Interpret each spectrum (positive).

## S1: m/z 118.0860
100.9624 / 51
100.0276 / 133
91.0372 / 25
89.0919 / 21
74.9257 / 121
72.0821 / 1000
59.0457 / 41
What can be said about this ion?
The ion is C5H12NO2+. RT 5.3 min.
Fragment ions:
m/z 72.0821 C4H10N+ loss of CH2O2

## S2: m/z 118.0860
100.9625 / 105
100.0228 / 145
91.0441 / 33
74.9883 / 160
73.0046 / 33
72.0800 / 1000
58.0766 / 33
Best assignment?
The ion is C5H12NO2+. RT 6.1 min.
Fragment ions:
m/z 72.0800 C4H10N+ loss of CH2O2

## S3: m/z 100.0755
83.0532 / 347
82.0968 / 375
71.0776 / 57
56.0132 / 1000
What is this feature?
The ion is C5H10NO+. RT 8.6 min.
Fragment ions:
m/z 56.0132 C2H2NO+ loss of C3H8
Ranked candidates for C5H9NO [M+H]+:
gamma-Valerolactam, CC1CCC(=O)N1 (0.20)
1-(2-aminocyclopropyl)ethanone, CC(=O)C1CC1N (0.09)
other (0.71)

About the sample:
Organism: Homo sapiens
Mass spectrometer: LTQ Orbitrap Velos (Thermo Scientific)
Preparation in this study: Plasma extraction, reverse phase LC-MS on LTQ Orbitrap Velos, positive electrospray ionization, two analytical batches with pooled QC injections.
Material: maternal plasma
Data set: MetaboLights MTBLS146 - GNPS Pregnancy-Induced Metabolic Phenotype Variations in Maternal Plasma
